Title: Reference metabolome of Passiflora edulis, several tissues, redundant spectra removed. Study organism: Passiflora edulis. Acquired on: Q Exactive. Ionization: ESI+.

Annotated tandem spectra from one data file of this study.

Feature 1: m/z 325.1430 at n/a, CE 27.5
53.039 4
95.050 8 C6H7O+
105.034 100 C7H5O+
106.037 2
257.080 2
325.143 9 precursor
Assignment: The ion is C20H21O4+.

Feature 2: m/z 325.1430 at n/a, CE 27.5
70.066 3
79.055 2
91.055 12 C7H7+
94.041 2
103.055 9 C8H7+
105.070 4
115.054 9 C9H7+
117.070 9 C9H9+
119.086 7 C9H11+
120.081 3
122.036 8
128.062 4
129.070 10 C10H9+
131.049 18 C9H7O+
132.057 6
137.060 100 C8H9O2+
141.070 16 C11H9+
145.064 4 C10H9O+
147.080 27 C10H11O+
157.065 4
160.052 5
161.060 7 C10H9O2+
163.038 2
163.075 17 C10H11O2+
169.065 28 C12H9O+
175.075 100 C11H11O2+
176.079 4
186.067 2
187.075 4 C12H11O2+
189.091 13 C12H13O2+
201.091 13 C13H13O2+
233.095 5
261.091 4 C18H13O2+ loss of C2H8O2
265.122 4
293.115 4
325.143 62 precursor
Assignment: The ion is C20H21O4+.
Structure candidates for C20H22O5 [M+H-H2O]+, most likely first: COc1cc(C=CCOCC=Cc2ccc(O)c(OC)c2)ccc1O 10% | COc1cc(C2CCc3cc(C=CCO)cc(OC)c3O2)ccc1O 5% | not listed 85%

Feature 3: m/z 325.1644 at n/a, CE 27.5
55.019 19 C3H3O+
55.055 15 C4H7+
67.055 27 C5H7+
69.071 14 C5H9+
79.055 35 C6H7+
81.034 100 C5H5O+
81.070 31 C6H9+
83.050 10 C5H7O+
91.055 32 C7H7+
93.070 25 C7H9+
95.050 39 C6H7O+
95.086 25 C7H11+
105.070 23 C8H9+
107.049 20 C7H7O+
107.086 13 C8H11+
109.065 11 C7H9O+
117.070 9 C9H9+
119.086 19 C9H11+
121.065 26 C8H9O+
123.044 9 C7H7O2+
129.070 12 C10H9+
131.086 10 C10H11+
133.101 10 C10H13+
137.060 10 C8H9O2+
145.101 10 C11H13+
147.080 8 C10H11O+
161.132 9 C12H17+
171.117 20 C13H15+
189.127 11 C13H17O+
207.138 61 C13H19O2+
261.149 24 C16H21O3+ loss of CH2O2 + H2O
277.143 21
289.143 40 C17H21O4+ loss of 2 H2O
295.154 10
307.154 28 C17H23O5+ loss of H2O
325.164 29 precursor
Assignment: The ion is C17H25O6+.

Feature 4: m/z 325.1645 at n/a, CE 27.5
55.019 30 C3H3O+
55.055 21 C4H7+
67.055 40 C5H7+
69.071 26 C5H9+
79.055 37 C6H7+
81.034 100 C5H5O+
81.070 56 C6H9+
91.055 46 C7H7+
93.070 37 C7H9+
95.050 52 C6H7O+
95.086 33 C7H11+
105.070 33 C8H9+
107.049 24 C7H7O+
107.086 20 C8H11+
109.065 18 C7H9O+
109.101 12 C8H13+
117.070 12 C9H9+
119.086 23 C9H11+
121.065 30 C8H9O+
121.101 15 C9H13+
123.044 12 C7H7O2+
129.070 11 C10H9+
131.086 20 C10H11+
133.101 18 C10H13+
135.044 12 C8H7O2+
137.060 19 C8H9O2+
145.101 14 C11H13+
161.132 11 C12H17+
171.117 19 C13H15+
189.128 12 C13H17O+
207.138 63 C13H19O2+
261.148 38 C16H21O3+ loss of CH2O2 + H2O
277.144 20 C16H21O4+ loss of CH4O2
289.143 69 C17H21O4+ loss of 2 H2O
307.154 45 C17H23O5+ loss of H2O
325.164 39 precursor
Assignment: The ion is C17H25O6+.

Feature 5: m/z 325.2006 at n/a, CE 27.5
55.019 9 C3H3O+
55.055 19 C4H7+
67.055 8 C5H7+
69.071 6 C5H9+
71.050 3
79.055 9 C6H7+
81.070 8 C6H9+
83.050 4
83.086 21 C6H11+
91.055 5 C7H7+
93.070 9 C7H9+
95.049 3 C6H7O+
95.086 4 C7H11+
97.029 4
97.065 5 C6H9O+
97.102 8 C7H13+
105.070 3 C8H9+
107.086 7 C8H11+
111.080 3
119.086 3 C9H11+
121.065 3 C8H9O+
121.101 4 C9H13+
125.096 11 C8H13O+
127.075 8 C7H11O2+
135.080 4 C9H11O+
135.117 3 C10H15+
137.096 3 C9H13O+
139.075 100 C8H11O2+
150.092 8
153.091 3 C9H13O2+
163.111 3
189.112 21 C9H17O4+
193.123 5 C12H17O2+
219.138 3
289.180 11 C18H25O3+ loss of 2 H2O
307.190 21 C18H27O4+ loss of H2O
Assignment: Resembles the [M+H-2H2O]+ spectrum of FA 18:2;O3 (m/z 293.2111); the precursor differs by +O2. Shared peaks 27, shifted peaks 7. That gives C18H29O5+. The formula is firmer than the structure.

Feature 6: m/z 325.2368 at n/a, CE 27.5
55.019 20 C3H3O+
55.055 25 C4H7+
57.034 11 C3H5O+
67.055 58 C5H7+
69.071 39 C5H9+
79.055 50 C6H7+
81.070 100 C6H9+
83.050 11 C5H7O+
83.086 19 C6H11+
91.055 42 C7H7+
93.070 43 C7H9+
95.049 17 C6H7O+
95.086 52 C7H11+
97.065 36 C6H9O+
99.081 16 C6H11O+
105.070 34 C8H9+
107.086 24 C8H11+
109.065 25 C7H9O+
109.102 26 C8H13+
117.070 12 C9H9+
119.086 24 C9H11+
121.102 23 C9H13+
123.080 19 C8H11O+
123.117 10 C9H15+
125.096 15 C8H13O+
131.085 14 C10H11+
133.101 23 C10H13+
145.101 17 C11H13+
147.117 24 C11H15+
149.096 14 C10H13O+
159.117 10 C12H15+
177.127 11 C12H17O+
257.190 11 C18H25O+ loss of CH8O3
275.200 64 C18H27O2+ loss of CH6O2
293.211 22
307.227 19 C19H31O3+ loss of H2O
Assignment: The ion is C19H33O4+.

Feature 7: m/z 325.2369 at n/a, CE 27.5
55.019 9 C3H3O+
55.055 21 C4H7+
62.061 30
67.055 63 C5H7+
69.071 33 C5H9+
71.050 28 C4H7O+
79.055 39 C6H7+
81.071 100 C6H9+
83.086 13 C6H11+
91.055 34 C7H7+
93.070 38 C7H9+
95.050 13 C6H7O+
95.086 45 C7H11+
97.065 15 C6H9O+
105.070 27 C8H9+
107.050 13 C7H7O+
107.086 24 C8H11+
109.065 15 C7H9O+
109.101 21 C8H13+
111.044 10 C6H7O2+
119.086 19 C9H11+
121.101 19 C9H13+
123.081 17 C8H11O+
123.117 12 C9H15+
131.086 14 C10H11+
133.101 19 C10H13+
135.117 12 C10H15+
137.096 10 C9H13O+
145.101 15 C11H13+
147.117 24 C11H15+
149.096 15 C10H13O+
149.132 9 C11H17+
163.112 11 C11H15O+
275.200 41 C18H27O2+ loss of CH6O2
293.212 18 C18H29O3+ loss of CH4O
307.227 20 C19H31O3+ loss of H2O
Assignment: The ion is C19H33O4+.

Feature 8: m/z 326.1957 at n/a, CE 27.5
55.055 2
79.055 3
81.071 2
84.045 7 C4H6NO+
85.029 10 C4H5O2+
93.070 7 C7H9+
98.985 27
107.086 3
108.081 21 C7H10N+
110.097 3
119.086 3
122.097 11 C8H12N+
135.117 5 C10H15+
136.112 3
150.128 23 C10H16N+
151.136 8
152.143 9 C10H18N+
174.993 3
228.123 2
264.160 4
282.170 100 C15H24NO4+ loss of C2H4O
283.174 3
284.186 4 C15H26NO4+ loss of C2H2O
326.196 56 precursor
Assignment: Precursor ion composition C17H28NO5+; no structure assigned.

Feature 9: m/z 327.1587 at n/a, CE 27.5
91.055 6 C7H7+
94.042 2
98.985 28
103.055 20 C8H7+
105.070 10 C8H9+
107.049 4
109.065 3
117.070 2
119.049 2
121.065 7 C8H9O+
122.036 7
131.049 22 C9H7O+
133.065 34 C9H9O+
135.080 13 C9H11O+
137.060 100 C8H9O2+
138.063 2
145.065 8 C10H9O+
147.080 2
151.075 12 C9H11O2+
157.064 3
163.075 55 C10H11O2+
174.992 3
175.075 4
189.091 3
263.106 4
295.132 10 C19H19O3+ loss of CH4O
327.159 8 precursor
Assignment: The ion is C20H23O4+.
Structure candidates, most likely first: Secoisolariciresinol, COc1cc(CC(CO)C(CO)Cc2ccc(O)c(OC)c2)ccc1O as [M+H-2H2O]+ 30% | COc1ccc2c(c1)CC(C1COc3ccc(OC)cc3C1)CO2 as [M+H]+ 3% | not listed 67%

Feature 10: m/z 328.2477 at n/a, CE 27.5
55.019 7 C3H3O+
55.055 68 C4H7+
57.034 3
67.055 19 C5H7+
69.034 7 C4H5O+
69.071 15 C5H9+
72.936 3
79.055 32 C6H7+
81.070 22 C6H9+
83.086 54 C6H11+
91.055 12 C7H7+
93.070 9 C7H9+
95.049 4
95.086 6 C7H11+
97.065 3
97.102 94 C7H13+
98.985 49
105.070 13 C8H9+
107.086 95 C8H11+
109.065 3
111.081 5 C7H11O+
117.071 4
119.086 7 C9H11+
125.096 75 C8H13O+
131.086 3
133.101 8 C10H13+
135.080 3
143.107 4
145.101 9 C11H13+
147.117 6 C11H15+
153.092 5 C9H13O2+
171.101 5 C9H15O3+
174.992 4
189.112 100 C9H17O4+
257.188 5
275.201 64 C18H27O2+ loss of 2 H2O + NH3
Assignment: The ion is C18H34NO4+.

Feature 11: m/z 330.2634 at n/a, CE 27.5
55.055 2
56.050 2
60.045 100 C2H6NO+
67.055 9 C5H7+
69.071 2
72.045 4 C3H6NO+
79.055 7 C6H7+
81.070 8 C6H9+
91.055 9 C7H7+
93.070 9 C7H9+
95.050 2
95.086 5 C7H11+
98.985 11
105.070 3
107.086 3
109.101 3
119.086 3
121.101 3
131.086 2
276.233 3
284.063 2
294.242 5 C18H32NO2+ loss of 2 H2O
300.058 3
301.066 3
312.253 11
330.263 62 precursor
Assignment: The ion is C18H36NO4+.

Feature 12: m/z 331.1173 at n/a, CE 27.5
91.055 5 C7H7+
98.985 60
109.065 7 C7H9O+
137.060 48 C8H9O2+
146.036 11 C9H6O2+•
149.060 9 C9H9O2+
151.075 6 C9H11O2+
153.070 15 C12H9+
154.078 5
161.060 49 C10H9O2+
162.068 8
165.070 43 C13H9+
176.989 5
181.064 26 C13H9O+
182.072 18 C13H10O+•
189.054 5
193.065 33 C14H9O+
194.072 10
209.059 7 C14H9O2+
210.067 34 C14H10O2+•
213.090 11 C14H13O2+
221.060 35 C15H9O2+
222.067 10
225.091 61 C15H13O2+
238.061 12
239.070 6 C15H11O3+ loss of C3H8O3
241.086 10 C15H13O3+ loss of C3H6O3
253.086 100 C16H13O3+ loss of C2H6O3
254.093 11
269.081 8 C16H13O4+ loss of C2H6O2
273.112 6 C16H17O4+ loss of C2H2O2
281.080 11
284.105 6
285.112 42 C17H17O4+ loss of CH2O2
301.106 12
313.107 31 C18H17O5+ loss of H2O
Assignment: Likely formula C18H18O6 ([M+H]+, ion C18H19O6+).
Structure candidates for C18H18O6 [M+H]+, most likely first: Ficusal, COc1cc(C2Oc3c(OC)cc(C=O)cc3C2CO)ccc1O 34% | COc1cc(O)cc(C2Oc3c(OC)cc(C=O)cc3C2CO)c1 5% | 3,4-bis(4-hydroxy-3-methoxyphenyl)oxolan-2-one, COc1cc(C2COC(=O)C2c2ccc(O)c(OC)c2)ccc1O 5% | not listed 56%

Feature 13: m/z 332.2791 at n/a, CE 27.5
55.055 3
56.050 4
60.045 100 C2H6NO+
67.055 10 C5H7+
69.071 4 C5H9+
69.881 3
72.045 2
74.061 4
79.055 5 C6H7+
81.070 9 C6H9+
82.066 2
91.055 5 C7H7+
93.070 5 C7H9+
94.066 2
95.086 8 C7H11+
98.985 6
105.070 2
107.086 4 C8H11+
109.101 3
121.101 2
278.248 9 C18H32NO+ loss of 3 H2O
296.258 11 C18H34NO2+ loss of 2 H2O
314.269 20
332.279 53 precursor
Assignment: Likely formula C18H37NO4 ([M+H]+, ion C18H38NO4+).
Structure candidates for C18H37NO4 [M+H]+, most likely first: OCC(O)CCCCCCCCCCC1CCC(O)C(CO)N1 14% | not listed 86%

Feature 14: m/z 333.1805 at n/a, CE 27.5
69.034 5 C4H5O+
70.066 4
81.034 3
84.045 14 C4H6NO+
85.029 18 C4H5O2+
86.097 3
91.055 3
95.086 9 C7H11+
97.029 4
98.985 6
107.086 4
109.102 4 C8H13+
113.096 10 C7H13O+
117.070 4
127.112 8 C8H15O+
130.050 21 C5H8NO3+
131.085 15 C10H11+
135.117 4
145.049 3
147.076 10 C5H11N2O3+
153.127 20 C10H17O+
159.117 23 C12H15+
169.101 3
171.138 8 C10H19O2+
186.128 9 C13H16N+
187.112 100 C13H15O+
195.104 3
204.138 4
224.143 5 C16H18N+
252.137 3
270.100 4
272.114 3
298.143 11
301.118 23
315.170 19
333.183 28 precursor
Assignment: Likely formula C18H24N2O4 ([M+H]+, ion C18H25N2O4+).

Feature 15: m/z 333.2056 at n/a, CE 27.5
55.055 11 C4H7+
57.071 14 C4H9+
67.055 14 C5H7+
71.086 12 C5H11+
79.055 11 C6H7+
81.071 24 C6H9+
89.060 12
91.055 17 C7H7+
93.071 10 C7H9+
95.086 26 C7H11+
97.101 12 C7H13+
98.984 35
105.070 19 C8H9+
107.086 13 C8H11+
109.101 32 C8H13+
119.086 10 C9H11+
131.086 11 C10H11+
133.101 8 C10H13+
135.081 9 C9H11O+
137.096 26 C9H13O+
143.085 11 C11H11+
145.101 16 C11H13+
157.101 10 C12H13+
159.117 14 C12H15+
185.132 8 C14H17+
191.107 13 C12H15O2+
231.137 11 C15H19O2+
231.174 9 C16H23O+
241.195 44 C18H25+ loss of C2H4O4
251.180 16 C19H23+ loss of CH6O4
259.205 16 C18H27O+ loss of C2H2O3
269.190 89 C19H25O+ loss of CH2O2 + H2O
287.200 100 C19H27O2+ loss of CH2O2
287.231 9
315.195 77
333.205 21 precursor
Assignment: The ion is C20H29O4+.

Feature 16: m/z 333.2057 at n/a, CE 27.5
55.055 5 C4H7+
67.055 5 C5H7+
69.071 8 C5H9+
81.070 6 C6H9+
83.086 4 C6H11+
95.086 10 C7H11+
98.985 11
109.102 6 C8H13+
157.065 4
163.075 4
165.091 6 C10H13O2+
171.080 6 C12H11O+
175.075 5 C11H11O2+
189.091 5 C12H13O2+
195.080 5
199.076 6
203.107 5 C13H15O2+
205.122 8 C13H17O2+
213.091 7
217.122 13 C14H17O2+
219.101 12 C13H15O3+
231.102 13 C14H15O3+
231.137 7
233.117 10 C14H17O3+
237.127 9 C17H17O+ loss of C3H12O3
241.122 9
245.117 5 C15H17O3+ loss of C5H12O
255.138 11 C17H19O2+ loss of C3H10O2
257.153 5 C17H21O2+ loss of C3H8O2
259.133 8 C16H19O3+ loss of C4H10O
273.149 8 C17H21O3+ loss of C3H8O
279.175 6 C20H23O+ loss of 3 H2O
287.200 16
297.184 16
315.195 100 C20H27O3+ loss of H2O
333.206 28 precursor
Assignment: Likely formula C20H28O4 ([M+H]+, ion C20H29O4+).
Structure candidates for C20H28O4 [M+H]+, most likely first: Horminone, CC(C)C1=C(O)C2=C(C(=O)C1=O)C1(C)CCCC(C)(C)C1CC2O 28% | CC(C)c1cc2c(c(O)c1O)C1(C)CCCC(C)(C)C1C(O)C2=O 4% | CC(C)c1cc2c(c(O)c1O)C13CCCC(C)(C)C1CC2OC3O 3% | not listed 65%

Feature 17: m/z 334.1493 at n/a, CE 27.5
53.039 2
55.055 8 C4H7+
57.034 3
61.029 2
69.034 9 C4H5O+
70.066 5 C4H8N+
71.050 3
79.055 4 C6H7+
81.034 4 C5H5O+
81.071 19 C6H9+
83.086 6 C6H11+
84.081 3
85.029 22 C4H5O2+
85.065 6 C5H9O+
86.097 3
87.045 3
91.055 3
97.029 8 C5H5O2+
98.097 4
98.976 3
98.984 3
108.081 4
109.065 17 C7H9O+
112.076 3
126.091 52 C7H12NO+
127.039 3
127.075 18 C7H11O2+
130.086 4 C6H12NO2+
137.060 3
154.086 62 C8H12NO2+
155.070 33 C8H11O3+
172.097 100 C8H14NO3+
184.133 3
293.090 3
298.166 5
317.111 4
Assignment: The ion is C14H24NO8+.

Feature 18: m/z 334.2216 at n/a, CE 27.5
56.050 4
67.055 7 C5H7+
69.034 3
69.070 2
70.066 7 C4H8N+
79.055 3
81.070 11 C6H9+
86.061 17 C4H8NO+
86.097 6 C5H12N+
87.045 14 C4H7O2+
91.055 6 C7H7+
96.081 2
98.060 31 C5H8NO+
109.102 2
112.076 2
124.076 10 C7H10NO+
130.066 2
132.045 3
133.101 7 C10H13+
151.112 13 C10H15O+
158.060 3
168.138 7 C10H18NO+
175.087 5
186.149 2
221.092 8
236.164 19 C14H22NO2+ loss of C2H10O4
246.095 6
260.122 10
272.185 100 C14H26NO4+ loss of C2H6O2
273.189 4
292.148 20
303.127 11
306.087 4
316.211 22
334.221 11 precursor
Assignment: Likely formula C16H31NO6 ([M+H]+, ion C16H32NO6+).
